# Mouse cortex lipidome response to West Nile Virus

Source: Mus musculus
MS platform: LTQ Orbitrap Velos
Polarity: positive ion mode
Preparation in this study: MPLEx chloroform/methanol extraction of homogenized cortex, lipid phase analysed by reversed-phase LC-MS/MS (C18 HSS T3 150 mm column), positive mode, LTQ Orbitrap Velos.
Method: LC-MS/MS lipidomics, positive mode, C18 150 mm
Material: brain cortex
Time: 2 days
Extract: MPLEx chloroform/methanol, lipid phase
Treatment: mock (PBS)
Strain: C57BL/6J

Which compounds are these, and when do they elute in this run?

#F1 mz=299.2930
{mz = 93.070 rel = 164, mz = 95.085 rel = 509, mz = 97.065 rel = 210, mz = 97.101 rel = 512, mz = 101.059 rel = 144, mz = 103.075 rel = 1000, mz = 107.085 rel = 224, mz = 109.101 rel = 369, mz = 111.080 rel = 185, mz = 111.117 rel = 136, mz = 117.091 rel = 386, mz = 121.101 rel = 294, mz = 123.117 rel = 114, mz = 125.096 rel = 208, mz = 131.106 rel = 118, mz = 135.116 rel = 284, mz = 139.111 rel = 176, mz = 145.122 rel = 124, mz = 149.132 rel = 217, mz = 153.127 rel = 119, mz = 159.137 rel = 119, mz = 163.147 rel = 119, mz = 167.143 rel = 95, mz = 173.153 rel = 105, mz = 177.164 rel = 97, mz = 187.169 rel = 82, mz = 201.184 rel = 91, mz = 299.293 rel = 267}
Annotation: Composition C19H39O2+; not identified further. Class: Fatty Acyls. Confidence 1.00. RT = 44.03 min.
Fragment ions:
299.293 C19H39O2+ (precursor)
201.184 C12H25O2+ loss of C7H14
187.169 C11H23O2+
173.153 C10H21O2+
163.147 C12H19+
159.137 C9H19O2+
153.127 C10H17O+
149.132 C11H17+
145.122 C8H17O2+
139.111 C9H15O+
135.116 C10H15+
131.106 C7H15O2+
125.096 C8H13O+
123.117 C9H15+
121.101 C9H13+
117.091 C6H13O2+
111.117 C8H15+
111.080 C7H11O+
109.101 C8H13+
107.085 C8H11+
103.075 C5H11O2+
101.059 C5H9O2+
97.101 C7H13+
97.065 C6H9O+
95.085 C7H11+
93.070 C7H9+

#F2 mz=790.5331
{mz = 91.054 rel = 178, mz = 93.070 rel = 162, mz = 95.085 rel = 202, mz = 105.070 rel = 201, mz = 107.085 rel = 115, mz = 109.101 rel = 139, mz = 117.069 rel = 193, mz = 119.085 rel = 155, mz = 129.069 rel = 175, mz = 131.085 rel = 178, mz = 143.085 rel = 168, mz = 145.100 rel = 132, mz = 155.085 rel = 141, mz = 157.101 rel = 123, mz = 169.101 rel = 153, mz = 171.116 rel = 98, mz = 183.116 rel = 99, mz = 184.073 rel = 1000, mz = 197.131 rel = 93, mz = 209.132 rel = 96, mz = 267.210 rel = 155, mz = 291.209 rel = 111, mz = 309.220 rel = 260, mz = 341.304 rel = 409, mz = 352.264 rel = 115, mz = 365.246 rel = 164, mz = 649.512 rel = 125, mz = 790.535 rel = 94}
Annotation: Composition C45H77NO8P+; not identified further. Class: Glycerophospholipids. Confidence 0.97. RT = 43.93 min.
Fragment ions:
790.535 C45H77NO8P+ (precursor)
365.246 C25H33O2+
352.264 C24H34NO+
341.304 C21H41O3+
309.220 C22H29O+
291.209 C22H27+
267.210 C20H27+
209.132 C16H17+
197.131 C15H17+
184.073 C5H15NO4P+
183.116 C14H15+
171.116 C13H15+
169.101 C13H13+
157.101 C12H13+
155.085 C12H11+
145.100 C11H13+
143.085 C11H11+
131.085 C10H11+
129.069 C10H9+
119.085 C9H11+
117.069 C9H9+
109.101 C8H13+
107.085 C8H11+
105.070 C8H9+
95.085 C7H11+
93.070 C7H9+
91.054 C7H7+

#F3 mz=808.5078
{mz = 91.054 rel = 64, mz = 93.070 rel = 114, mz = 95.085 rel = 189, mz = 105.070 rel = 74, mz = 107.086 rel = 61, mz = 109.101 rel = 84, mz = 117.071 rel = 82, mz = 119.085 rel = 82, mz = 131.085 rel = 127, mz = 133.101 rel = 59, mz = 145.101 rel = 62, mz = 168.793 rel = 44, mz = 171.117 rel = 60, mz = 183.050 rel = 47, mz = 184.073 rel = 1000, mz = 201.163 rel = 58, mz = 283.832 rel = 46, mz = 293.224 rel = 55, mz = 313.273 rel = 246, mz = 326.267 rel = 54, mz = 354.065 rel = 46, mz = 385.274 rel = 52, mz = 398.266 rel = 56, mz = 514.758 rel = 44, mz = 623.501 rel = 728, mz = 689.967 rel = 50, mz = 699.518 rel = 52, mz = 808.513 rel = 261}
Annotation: PS 38:6, C44H74NO10P, [M+H]+; phosphatidylserine by its class-specific fragments. RT = 43.76 min.
Fragment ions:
808.513 C44H75NO10P+ (precursor)
699.518 C43H71O7+
398.266 C18H41NO6P+
385.274 C25H37O3+
326.267 C19H36NO3+
313.273 C19H37O3+
293.224 C15H34O3P+
201.163 C15H21+
183.050 C5H11O7+
171.117 C13H15+
145.101 C11H13+
133.101 C10H13+
131.085 C10H11+
119.085 C9H11+
117.071 C9H9+
109.101 C8H13+
107.086 C8H11+
105.070 C8H9+
95.085 C7H11+
93.070 C7H9+
91.054 C7H7+

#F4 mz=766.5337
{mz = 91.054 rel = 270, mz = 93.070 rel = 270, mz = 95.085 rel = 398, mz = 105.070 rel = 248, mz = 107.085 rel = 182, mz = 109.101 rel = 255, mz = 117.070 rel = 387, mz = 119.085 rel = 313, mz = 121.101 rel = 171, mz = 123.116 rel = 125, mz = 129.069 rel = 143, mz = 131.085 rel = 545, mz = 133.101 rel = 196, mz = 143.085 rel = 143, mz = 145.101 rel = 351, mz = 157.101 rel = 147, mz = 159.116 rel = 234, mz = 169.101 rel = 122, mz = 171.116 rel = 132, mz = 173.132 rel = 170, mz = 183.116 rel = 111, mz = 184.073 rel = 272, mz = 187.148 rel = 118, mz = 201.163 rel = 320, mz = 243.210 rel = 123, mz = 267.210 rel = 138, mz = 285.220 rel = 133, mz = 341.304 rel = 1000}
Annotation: Composition C43H77NO8P+; not identified further. Class: Glycerophospholipids. Confidence 1.00. RT = 44.69 min.
Fragment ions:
341.304 C21H41O3+
285.220 C20H29O+
267.210 C20H27+
243.210 C18H27+
201.163 C15H21+
187.148 C14H19+
184.073 C5H15NO4P+
183.116 C14H15+
173.132 C13H17+
171.116 C13H15+
169.101 C13H13+
159.116 C12H15+
157.101 C12H13+
145.101 C11H13+
143.085 C11H11+
133.101 C10H13+
131.085 C10H11+
129.069 C10H9+
123.116 C9H15+
121.101 C9H13+
119.085 C9H11+
117.070 C9H9+
109.101 C8H13+
107.085 C8H11+
105.070 C8H9+
95.085 C7H11+
93.070 C7H9+
91.054 C7H7+

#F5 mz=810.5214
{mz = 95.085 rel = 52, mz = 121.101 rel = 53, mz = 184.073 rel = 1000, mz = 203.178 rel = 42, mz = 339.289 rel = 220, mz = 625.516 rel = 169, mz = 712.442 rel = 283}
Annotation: Ion C44H77NO10P+, likely [M+H]+ of C44H76NO10P; structure open. Class: Glycerophospholipids. Confidence 0.92. RT = 45.66 min.
Fragment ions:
712.442 C42H65O7P+•
339.289 C21H39O3+
184.073 C5H15NO4P+
121.101 C9H13+
95.085 C7H11+

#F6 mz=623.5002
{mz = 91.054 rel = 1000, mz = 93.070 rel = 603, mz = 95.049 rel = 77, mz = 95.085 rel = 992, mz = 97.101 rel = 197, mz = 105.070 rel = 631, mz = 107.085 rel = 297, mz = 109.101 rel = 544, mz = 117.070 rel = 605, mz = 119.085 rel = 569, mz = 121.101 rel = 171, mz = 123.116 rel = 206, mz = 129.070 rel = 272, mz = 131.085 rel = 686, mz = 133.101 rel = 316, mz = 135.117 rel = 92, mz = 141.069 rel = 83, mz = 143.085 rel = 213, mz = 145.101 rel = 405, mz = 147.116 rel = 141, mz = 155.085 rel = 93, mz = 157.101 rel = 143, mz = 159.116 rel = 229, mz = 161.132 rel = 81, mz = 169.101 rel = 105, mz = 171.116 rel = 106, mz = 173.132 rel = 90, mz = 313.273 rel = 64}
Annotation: Ion C41H67O4+, likely [M+H-H2O]+ of C41H68O5; structure open. Class: Glycerolipids. Confidence 0.96. RT = 43.35 min.
Fragment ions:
313.273 C19H37O3+
173.132 C13H17+
171.116 C13H15+
169.101 C13H13+
161.132 C12H17+
159.116 C12H15+
157.101 C12H13+
155.085 C12H11+
147.116 C11H15+
145.101 C11H13+
143.085 C11H11+
141.069 C11H9+
135.117 C10H15+
133.101 C10H13+
131.085 C10H11+
129.070 C10H9+
123.116 C9H15+
121.101 C9H13+
119.085 C9H11+
117.070 C9H9+
109.101 C8H13+
107.085 C8H11+
105.070 C8H9+
97.101 C7H13+
95.085 C7H11+
95.049 C6H7O+
93.070 C7H9+
91.054 C7H7+

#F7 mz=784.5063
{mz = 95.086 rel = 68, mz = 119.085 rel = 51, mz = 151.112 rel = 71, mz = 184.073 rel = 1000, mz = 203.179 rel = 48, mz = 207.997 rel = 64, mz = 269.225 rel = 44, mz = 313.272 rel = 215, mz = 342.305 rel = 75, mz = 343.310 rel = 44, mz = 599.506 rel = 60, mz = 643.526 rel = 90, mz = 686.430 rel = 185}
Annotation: Ion C42H75NO10P+, likely [M+H]+ of C42H74NO10P; structure open. Class: Glycerophospholipids. Confidence 0.95. RT = 44.51 min.
Fragment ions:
686.430 C40H63O7P+•
643.526 C41H71O5+
313.272 C19H37O3+
269.225 C20H29+
203.179 C15H23+
184.073 C5H15NO4P+
151.112 C10H15O+
119.085 C9H11+
95.086 C7H11+

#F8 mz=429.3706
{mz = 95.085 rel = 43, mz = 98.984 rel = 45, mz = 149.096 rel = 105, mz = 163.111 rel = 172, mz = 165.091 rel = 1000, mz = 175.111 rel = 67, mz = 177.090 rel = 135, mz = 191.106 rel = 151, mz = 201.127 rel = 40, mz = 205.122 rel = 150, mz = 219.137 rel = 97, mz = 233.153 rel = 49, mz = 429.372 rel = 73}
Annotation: Composition C29H49O2+; not identified further. Class: Prenol lipids. Confidence 0.99. RT = 45.24 min.
Fragment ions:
429.372 C29H49O2+ (precursor)
233.153 C15H21O2+
219.137 C14H19O2+
205.122 C13H17O2+
201.127 C14H17O+
191.106 C12H15O2+
177.090 C11H13O2+
175.111 C12H15O+
165.091 C10H13O2+
163.111 C11H15O+
149.096 C10H13O+
95.085 C7H11+

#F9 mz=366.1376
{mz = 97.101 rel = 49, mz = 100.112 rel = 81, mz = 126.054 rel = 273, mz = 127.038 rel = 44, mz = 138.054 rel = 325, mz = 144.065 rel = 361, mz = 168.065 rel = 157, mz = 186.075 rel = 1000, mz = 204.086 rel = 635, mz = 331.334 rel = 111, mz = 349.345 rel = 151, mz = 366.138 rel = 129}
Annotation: Composition C14H24NO10+; not identified further. Class: Organooxygen compounds. Confidence 1.00. RT = 45.52 min.
Fragment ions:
366.138 C14H24NO10+ (precursor)
204.086 C8H14NO5+
186.075 C8H12NO4+
168.065 C8H10NO3+
144.065 C6H10NO3+
138.054 C7H8NO2+
127.038 C6H7O3+
126.054 C6H8NO2+
100.112 C6H14N+
97.101 C7H13+

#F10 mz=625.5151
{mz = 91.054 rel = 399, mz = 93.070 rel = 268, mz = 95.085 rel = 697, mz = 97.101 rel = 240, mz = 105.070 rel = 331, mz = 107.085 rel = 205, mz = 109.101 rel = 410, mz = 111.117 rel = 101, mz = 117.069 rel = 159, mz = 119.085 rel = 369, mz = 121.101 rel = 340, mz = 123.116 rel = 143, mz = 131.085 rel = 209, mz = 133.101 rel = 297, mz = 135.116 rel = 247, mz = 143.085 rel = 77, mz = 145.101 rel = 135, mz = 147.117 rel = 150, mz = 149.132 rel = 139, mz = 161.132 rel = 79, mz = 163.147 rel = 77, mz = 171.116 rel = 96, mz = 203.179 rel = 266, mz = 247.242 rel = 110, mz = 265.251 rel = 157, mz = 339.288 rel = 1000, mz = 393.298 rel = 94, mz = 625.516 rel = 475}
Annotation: Ion C41H69O4+, likely [M+H-H2O]+ of C41H70O5; structure open. Class: Glycerolipids. Confidence 0.98. RT = 44.37 min.
Fragment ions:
625.516 C41H69O4+ (precursor)
393.298 C24H41O4+
339.288 C21H39O3+
265.251 C18H33O+
247.242 C18H31+
203.179 C15H23+
171.116 C13H15+
163.147 C12H19+
161.132 C12H17+
149.132 C11H17+
147.117 C11H15+
145.101 C11H13+
143.085 C11H11+
135.116 C10H15+
133.101 C10H13+
131.085 C10H11+
123.116 C9H15+
121.101 C9H13+
119.085 C9H11+
117.069 C9H9+
111.117 C8H15+
109.101 C8H13+
107.085 C8H11+
105.070 C8H9+
97.101 C7H13+
95.085 C7H11+
93.070 C7H9+
91.054 C7H7+
